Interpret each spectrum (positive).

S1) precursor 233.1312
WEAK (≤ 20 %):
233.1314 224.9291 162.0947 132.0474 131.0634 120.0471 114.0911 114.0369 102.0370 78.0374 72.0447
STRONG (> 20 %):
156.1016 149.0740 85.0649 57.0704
Likely formula C10H20N2O2S ([M+H]+, ion C10H21N2O2S+). Estimated probability 0.98. tR 9.9 min.
Peaks:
  57.0704 C4H9+ (loss of C6H12N2O2S)
  72.0447 C3H6NO+ (loss of C7H15NOS)
  78.0374 C2H8NS+ (loss of C8H13NO2)
  85.0649 C5H9O+ (loss of C5H12N2OS)
  102.0370 C4H8NS+ (loss of C6H13NO2)
  114.0369 C5H8NS+ (loss of C5H13NO2)
  114.0911 C6H12NO+ (loss of C4H9NOS)
  131.0634 C5H11N2S+ (loss of C5H10O2)
  132.0474 C5H10NOS+ (loss of C5H11NO)
  149.0740 C5H13N2OS+ (loss of C5H8O)
  156.1016 C8H14NO2+ (loss of C2H7NS)
  233.1314 C10H21N2O2S+ (precursor)
Possible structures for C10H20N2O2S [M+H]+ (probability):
  CCC(C)C(=O)NCCC(=O)NCCS (in silico), p=15%
  not listed, p=85%

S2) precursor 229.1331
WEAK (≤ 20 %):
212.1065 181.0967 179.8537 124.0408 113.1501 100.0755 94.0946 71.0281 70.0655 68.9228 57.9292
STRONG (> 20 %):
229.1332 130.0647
Likely formula C14H16N2O ([M+H]+, ion C14H17N2O+). Estimated probability 0.93. tR 10.0 min.
Peaks:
  70.0655 C4H8N+ (loss of C10H9NO)
  100.0755 C5H10NO+ (loss of C9H7N)
  130.0647 C9H8N+ (loss of C5H9NO)
  212.1065 C14H14NO+ (loss of NH3)
  229.1332 C14H17N2O+ (precursor)
Possible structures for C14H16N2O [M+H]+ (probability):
  1-(azetidin-1-yl)-3-(1H-indol-3-yl)propan-1-one, O=C(CCc1c[nH]c2ccccc12)N1CCC1, p=9%
  N-cyclopropyl-3-(1H-indol-3-yl)propanamide, O=C(CCc1c[nH]c2ccccc12)NC1CC1, p=8%
  not listed, p=83%

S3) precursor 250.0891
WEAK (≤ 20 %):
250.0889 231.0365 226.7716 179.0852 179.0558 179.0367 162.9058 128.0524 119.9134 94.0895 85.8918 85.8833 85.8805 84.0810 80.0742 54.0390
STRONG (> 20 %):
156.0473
Composition C13H16NO2S+; not identified further. Another ion of the same compound would help confirm this. Estimated probability 0.95. tR 10.0 min.
Peaks:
  128.0524 C6H10NS+ (loss of C7H6O2)
  156.0473 C7H10NOS+ (loss of C6H6O)
  250.0889 C13H16NO2S+ (precursor)

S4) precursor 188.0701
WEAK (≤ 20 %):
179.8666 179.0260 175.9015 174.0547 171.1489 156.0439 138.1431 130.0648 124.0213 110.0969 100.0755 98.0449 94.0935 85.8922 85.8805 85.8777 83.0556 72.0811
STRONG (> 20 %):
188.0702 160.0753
Composition C11H10NO2+; not identified further. Estimated probability 0.99. tR 10.0 min.
Peaks:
  130.0648 C9H8N+ (loss of C2H2O2)
  156.0439 C10H6NO+ (loss of CH4O)
  160.0753 C10H10NO+ (loss of CO)
  174.0547 C10H8NO2+ (loss of CH2)
  188.0702 C11H10NO2+ (precursor)

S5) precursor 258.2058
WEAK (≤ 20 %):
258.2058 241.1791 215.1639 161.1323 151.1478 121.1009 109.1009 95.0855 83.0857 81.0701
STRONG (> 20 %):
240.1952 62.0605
Likely formula C14H27NO3 ([M+H]+, ion C14H28NO3+). Estimated probability 0.99. tR 10.0 min.
Peaks:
  62.0605 C2H8NO+ (loss of C12H20O2)
  81.0701 C6H9+ (loss of C8H19NO3)
  95.0855 C7H11+ (loss of C7H17NO3)
  215.1639 C12H23O3+ (loss of C2H5N)
  240.1952 C14H26NO2+ (loss of H2O)
  241.1791 C14H25O3+ (loss of NH3)
  258.2058 C14H28NO3+ (precursor)
Possible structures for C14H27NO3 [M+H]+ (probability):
  CCC(=O)CCCCCCCCC(=O)NCCO (in silico), p=15%
  CC(=O)CCCCCCCCCC(=O)NCCO (in silico), p=4%
  not listed, p=81%

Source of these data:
Sample metadata: method: positive ionization, MS/MS, C18 HPLC-HRMS; run type: pooled QC
Project: Comparative metabolomics with Metaboseek reveals functions of peroxisomal alpha-oxidation in C. elegans
Tags: metabolomics, C. elegans, alpha-oxidation, beta-oxidation, peroxisome, comparative
Repository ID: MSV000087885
